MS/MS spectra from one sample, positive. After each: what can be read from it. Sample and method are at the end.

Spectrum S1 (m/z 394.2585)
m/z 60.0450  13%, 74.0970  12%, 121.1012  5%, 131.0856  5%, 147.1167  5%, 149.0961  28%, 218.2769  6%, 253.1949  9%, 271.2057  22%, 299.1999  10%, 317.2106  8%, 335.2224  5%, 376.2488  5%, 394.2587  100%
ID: The ion is C22H36NO5+. Retention time: 3.9 min.
Peak formulas, by exact mass: 60.0450 = C2H6NO+; 74.0970 = C4H12N+; 121.1012 = C9H13+; 131.0856 = C10H11+; 147.1167 = C11H15+; 149.0961 = C10H13O+; 253.1949 = C19H25+ loss of C3H11NO5; 271.2057 = C19H27O+ loss of C3H9NO4; 335.2224 = C20H31O4+ loss of C2H5NO; 376.2488 = C22H34NO4+ loss of H2O; 394.2587 = C22H36NO5+ (precursor)

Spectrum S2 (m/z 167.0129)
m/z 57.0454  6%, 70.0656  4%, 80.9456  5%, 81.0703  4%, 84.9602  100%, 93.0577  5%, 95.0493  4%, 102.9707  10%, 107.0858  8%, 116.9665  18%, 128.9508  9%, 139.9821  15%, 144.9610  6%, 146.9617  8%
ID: Unassigned. Retention time: 4.9 min.

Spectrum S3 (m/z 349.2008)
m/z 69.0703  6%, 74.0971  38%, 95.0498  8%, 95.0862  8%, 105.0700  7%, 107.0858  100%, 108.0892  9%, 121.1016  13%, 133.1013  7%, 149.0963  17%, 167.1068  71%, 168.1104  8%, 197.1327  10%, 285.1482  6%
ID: C20H29O5+; most likely C20H28O5 as [M+H]+. No structure assigned. Retention time: 5.3 min.
Peak formulas, by exact mass: 69.0703 = C5H9+; 95.0498 = C6H7O+; 95.0862 = C7H11+; 105.0700 = C8H9+; 107.0858 = C8H11+; 121.1016 = C9H13+; 133.1013 = C10H13+; 149.0963 = C10H13O+; 167.1068 = C10H15O2+ loss of C10H14O3; 197.1327 = C15H17+ loss of C5H12O5

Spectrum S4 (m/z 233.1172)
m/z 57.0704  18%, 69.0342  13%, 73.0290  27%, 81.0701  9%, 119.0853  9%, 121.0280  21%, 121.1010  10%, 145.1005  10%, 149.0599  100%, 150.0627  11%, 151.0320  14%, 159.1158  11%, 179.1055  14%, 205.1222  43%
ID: The ion is C14H17O3+. Retention time: 5.9 min.
Peak formulas, by exact mass: 57.0704 = C4H9+ loss of C10H8O3; 69.0342 = C4H5O+ loss of C10H12O2; 73.0290 = C3H5O2+ loss of C11H12O; 81.0701 = C6H9+ loss of C8H8O3; 119.0853 = C9H11+ loss of C5H6O3; 121.0280 = C7H5O2+ loss of C7H12O; 121.1010 = C9H13+ loss of C5H4O3; 149.0599 = C9H9O2+ loss of C5H8O; 205.1222 = C13H17O2+ loss of CO

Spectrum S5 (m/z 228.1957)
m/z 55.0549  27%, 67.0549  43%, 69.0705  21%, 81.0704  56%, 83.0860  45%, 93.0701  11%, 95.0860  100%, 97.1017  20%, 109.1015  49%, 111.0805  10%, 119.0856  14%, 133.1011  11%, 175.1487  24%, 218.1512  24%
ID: The ion is C13H26NO2+. Class: Fatty Acyls. Retention time: 6.2 min.
Peak formulas, by exact mass: 55.0549 = C4H7+ loss of C9H19NO2; 67.0549 = C5H7+ loss of C8H19NO2; 69.0705 = C5H9+ loss of C8H17NO2; 81.0704 = C6H9+ loss of C7H17NO2; 83.0860 = C6H11+ loss of C7H15NO2; 93.0701 = C7H9+ loss of C6H17NO2; 95.0860 = C7H11+ loss of C6H15NO2; 97.1017 = C7H13+ loss of C6H13NO2; 109.1015 = C8H13+ loss of C5H13NO2; 111.0805 = C7H11O+ loss of C6H15NO; 119.0856 = C9H11+ loss of C4H15NO2; 133.1011 = C10H13+ loss of C3H13NO2; 175.1487 = C13H19+ loss of 2 H2O + NH3

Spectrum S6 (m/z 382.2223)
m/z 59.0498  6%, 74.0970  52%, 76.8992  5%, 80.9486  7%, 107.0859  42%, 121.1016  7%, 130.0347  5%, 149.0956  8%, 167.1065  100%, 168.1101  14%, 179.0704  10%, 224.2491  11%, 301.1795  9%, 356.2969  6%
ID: The ion is C20H32NO6+. Retention time: 6.2 min.
Peak formulas, by exact mass: 59.0498 = C3H7O+; 107.0859 = C8H11+; 121.1016 = C9H13+; 149.0956 = C10H13O+; 167.1065 = C10H15O2+; 179.0704 = C10H11O3+

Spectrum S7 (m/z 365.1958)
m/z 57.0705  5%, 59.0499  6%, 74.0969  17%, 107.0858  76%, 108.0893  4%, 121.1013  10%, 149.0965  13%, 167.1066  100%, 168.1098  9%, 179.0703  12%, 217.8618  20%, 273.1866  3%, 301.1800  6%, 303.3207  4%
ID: C20H29O6+; most likely C20H28O6 as [M+H]+. No structure assigned. Retention time: 6.2 min.
Peak formulas, by exact mass: 57.0705 = C4H9+; 59.0499 = C3H7O+; 107.0858 = C8H11+; 121.1013 = C9H13+; 149.0965 = C10H13O+; 167.1066 = C10H15O2+ loss of C10H14O4; 179.0703 = C10H11O3+ loss of C10H18O3; 301.1800 = C19H25O3+ loss of CH2O2 + H2O

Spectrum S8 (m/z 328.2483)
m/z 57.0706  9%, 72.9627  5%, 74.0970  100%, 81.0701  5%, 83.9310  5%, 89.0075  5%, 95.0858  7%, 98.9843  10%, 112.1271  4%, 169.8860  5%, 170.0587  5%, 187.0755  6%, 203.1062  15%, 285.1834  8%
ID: The ion is C18H34NO4+. Retention time: 6.3 min.
Peak formulas, by exact mass: 57.0706 = C4H9+; 74.0970 = C4H12N+; 81.0701 = C6H9+; 95.0858 = C7H11+

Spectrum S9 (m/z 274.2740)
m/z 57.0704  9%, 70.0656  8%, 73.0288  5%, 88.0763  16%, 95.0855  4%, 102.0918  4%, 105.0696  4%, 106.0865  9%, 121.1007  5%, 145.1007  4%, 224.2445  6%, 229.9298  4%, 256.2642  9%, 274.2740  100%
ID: The ion is C16H36NO2+. Class: Fatty Acyls. Retention time: 6.4 min.
Peak formulas, by exact mass: 57.0704 = C4H9+; 73.0288 = C3H5O2+; 95.0855 = C7H11+ loss of C9H25NO2; 121.1007 = C9H13+ loss of C7H23NO2; 256.2642 = C16H34NO+ loss of H2O; 274.2740 = C16H36NO2+ (precursor)

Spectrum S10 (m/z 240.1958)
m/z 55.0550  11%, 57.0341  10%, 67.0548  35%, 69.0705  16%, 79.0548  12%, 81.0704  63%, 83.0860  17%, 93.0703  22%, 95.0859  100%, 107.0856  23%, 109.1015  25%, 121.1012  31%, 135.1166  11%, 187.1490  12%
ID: The ion is C14H26NO2+. Retention time: 6.4 min.
Peak formulas, by exact mass: 55.0550 = C4H7+ loss of C10H19NO2; 57.0341 = C3H5O+ loss of C11H21NO; 67.0548 = C5H7+ loss of C9H19NO2; 69.0705 = C5H9+ loss of C9H17NO2; 79.0548 = C6H7+ loss of C8H19NO2; 81.0704 = C6H9+ loss of C8H17NO2; 83.0860 = C6H11+ loss of C8H15NO2; 93.0703 = C7H9+ loss of C7H17NO2; 95.0859 = C7H11+ loss of C7H15NO2; 107.0856 = C8H11+ loss of C6H15NO2; 109.1015 = C8H13+ loss of C6H13NO2; 121.1012 = C9H13+ loss of C5H13NO2; 135.1166 = C10H15+ loss of C4H11NO2; 187.1490 = C14H19+ loss of 2 H2O + NH3

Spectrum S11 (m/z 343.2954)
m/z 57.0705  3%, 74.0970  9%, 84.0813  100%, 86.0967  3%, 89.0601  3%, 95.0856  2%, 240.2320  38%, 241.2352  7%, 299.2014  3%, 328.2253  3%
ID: The ion is C19H39N2O3+. Class: Carboxylic acids and derivatives. Retention time: 6.6 min.
Peak formulas, by exact mass: 74.0970 = C4H12N+; 84.0813 = C5H10N+; 240.2320 = C15H30NO+ loss of C4H9NO2

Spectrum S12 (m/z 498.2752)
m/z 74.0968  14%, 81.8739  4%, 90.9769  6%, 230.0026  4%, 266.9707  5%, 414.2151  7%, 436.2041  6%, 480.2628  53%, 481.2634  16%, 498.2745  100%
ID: Unassigned. Retention time: 6.6 min.

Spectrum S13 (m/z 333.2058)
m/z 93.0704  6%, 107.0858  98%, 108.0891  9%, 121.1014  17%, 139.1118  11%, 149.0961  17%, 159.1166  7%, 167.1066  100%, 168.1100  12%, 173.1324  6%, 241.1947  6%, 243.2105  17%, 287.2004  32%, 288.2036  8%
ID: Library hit: 9-hydroxy-7-(2-hydroxypropan-2-yl)-1,4a-dimethyl-2,3,4,9,10,10a-hexahydrophenanthrene-1-carboxylic acid; C20H28O4; [M+H]+; CC(C)(O)c1ccc2c(c1)C(O)CC1C(C)(C(=O)O)CCCC21C. Belongs to Lipids and lipid-like molecules > Prenol lipids. Retention time: 6.6 min.
Peak formulas, by exact mass: 107.0858 = C8H11+; 121.1014 = C9H13+; 139.1118 = C9H15O+ loss of C11H14O3; 149.0961 = C10H13O+ loss of C10H16O3; 159.1166 = C12H15+ loss of C8H14O4; 167.1066 = C10H15O2+ loss of C10H14O2; 241.1947 = C18H25+ loss of C2H4O4; 243.2105 = C18H27+ loss of C2H2O4; 287.2004 = C19H27O2+ loss of CH2O2

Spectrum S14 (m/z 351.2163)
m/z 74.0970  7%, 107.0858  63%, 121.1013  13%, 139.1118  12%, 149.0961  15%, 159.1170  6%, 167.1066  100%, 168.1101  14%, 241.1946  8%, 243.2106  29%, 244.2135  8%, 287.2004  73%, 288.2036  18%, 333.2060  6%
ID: C20H31O5+; most likely C20H30O5 as [M+H]+. No structure assigned. Retention time: 6.7 min.
Peak formulas, by exact mass: 107.0858 = C8H11+; 121.1013 = C9H13+; 139.1118 = C9H15O+; 149.0961 = C10H13O+; 159.1170 = C12H15+ loss of C8H16O5; 167.1066 = C10H15O2+ loss of C10H16O3; 243.2106 = C18H27+ loss of C2H4O5; 287.2004 = C19H27O2+ loss of CH2O2 + H2O; 333.2060 = C20H29O4+ loss of H2O

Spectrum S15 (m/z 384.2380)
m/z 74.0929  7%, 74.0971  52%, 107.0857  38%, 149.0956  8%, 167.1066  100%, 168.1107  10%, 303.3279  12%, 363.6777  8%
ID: The ion is C20H34NO6+. Retention time: 6.7 min.
Peak formulas, by exact mass: 107.0857 = C8H11+; 149.0956 = C10H13O+; 167.1066 = C10H15O2+

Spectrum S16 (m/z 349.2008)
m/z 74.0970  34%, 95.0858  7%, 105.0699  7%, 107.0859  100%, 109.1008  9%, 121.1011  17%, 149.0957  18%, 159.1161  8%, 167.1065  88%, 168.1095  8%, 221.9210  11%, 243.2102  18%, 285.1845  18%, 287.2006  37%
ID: C20H29O5+; most likely C20H28O5 as [M+H]+. No structure assigned. Retention time: 6.7 min.
Peak formulas, by exact mass: 95.0858 = C7H11+; 105.0699 = C8H9+; 107.0859 = C8H11+; 109.1008 = C8H13+; 121.1011 = C9H13+; 149.0957 = C10H13O+; 167.1065 = C10H15O2+ loss of C10H14O3; 287.2006 = C19H27O2+ loss of CH2O3

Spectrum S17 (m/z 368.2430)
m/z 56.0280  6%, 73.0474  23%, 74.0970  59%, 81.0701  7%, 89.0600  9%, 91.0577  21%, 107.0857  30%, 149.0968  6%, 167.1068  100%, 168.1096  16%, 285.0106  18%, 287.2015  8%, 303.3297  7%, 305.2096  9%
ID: The ion is C20H34NO5+. Retention time: 6.8 min.
Peak formulas, by exact mass: 74.0970 = C4H12N+; 81.0701 = C6H9+; 107.0857 = C8H11+; 149.0968 = C10H13O+; 167.1068 = C10H15O2+; 287.2015 = C19H27O2+ loss of CH7NO3

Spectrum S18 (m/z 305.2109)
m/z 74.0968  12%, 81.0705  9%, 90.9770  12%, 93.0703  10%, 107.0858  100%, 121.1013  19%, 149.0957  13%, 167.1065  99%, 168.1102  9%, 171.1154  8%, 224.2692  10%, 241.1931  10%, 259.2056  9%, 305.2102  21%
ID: The ion is C19H29O3+. Retention time: 6.8 min.
Peak formulas, by exact mass: 81.0705 = C6H9+; 93.0703 = C7H9+; 107.0858 = C8H11+ loss of C11H18O3; 121.1013 = C9H13+ loss of C10H16O3; 149.0957 = C10H13O+ loss of C9H16O2; 167.1065 = C10H15O2+ loss of C9H14O; 259.2056 = C18H27O+ loss of CH2O2; 305.2102 = C19H29O3+ (precursor)

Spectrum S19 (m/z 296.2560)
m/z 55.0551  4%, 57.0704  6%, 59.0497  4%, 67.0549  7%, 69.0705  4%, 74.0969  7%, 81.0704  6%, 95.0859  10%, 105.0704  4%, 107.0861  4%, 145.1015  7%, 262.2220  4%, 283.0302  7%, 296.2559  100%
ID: The ion is C16H35NNaO2+. Another ion of the same compound would help confirm this. Retention time: 6.9 min.
Peak formulas, by exact mass: 55.0551 = C4H7+; 57.0704 = C4H9+; 59.0497 = C3H7O+; 67.0549 = C5H7+; 69.0705 = C5H9+; 74.0969 = C4H12N+; 81.0704 = C6H9+; 95.0859 = C7H11+; 107.0861 = C8H11+ loss of C8H24NNaO2; 296.2559 = C16H35NNaO2+ (precursor)

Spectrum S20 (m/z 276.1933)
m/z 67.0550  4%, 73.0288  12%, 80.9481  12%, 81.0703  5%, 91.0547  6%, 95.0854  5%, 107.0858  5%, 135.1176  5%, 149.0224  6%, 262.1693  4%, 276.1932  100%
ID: The ion is C15H27NNaO2+. Another ion of the same compound would help confirm this. Retention time: 7.2 min.
Peak formulas, by exact mass: 67.0550 = C5H7+; 73.0288 = C3H5O2+; 81.0703 = C6H9+ loss of C9H18NNaO2; 91.0547 = C7H7+ loss of C8H20NNaO2; 95.0854 = C7H11+ loss of C8H16NNaO2; 107.0858 = C8H11+ loss of C7H16NNaO2; 135.1176 = C10H15+ loss of C5H12NNaO2; 276.1932 = C15H27NNaO2+ (precursor)

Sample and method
Mass spectrometer: Q Exactive HF
Study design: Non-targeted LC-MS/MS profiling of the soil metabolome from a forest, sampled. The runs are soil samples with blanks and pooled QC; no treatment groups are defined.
Run details: run type: blank
Data set: Tuebingen Forest Soil Meta-Metabolome
Tags: Soil, Meta-Metabolome
MassIVE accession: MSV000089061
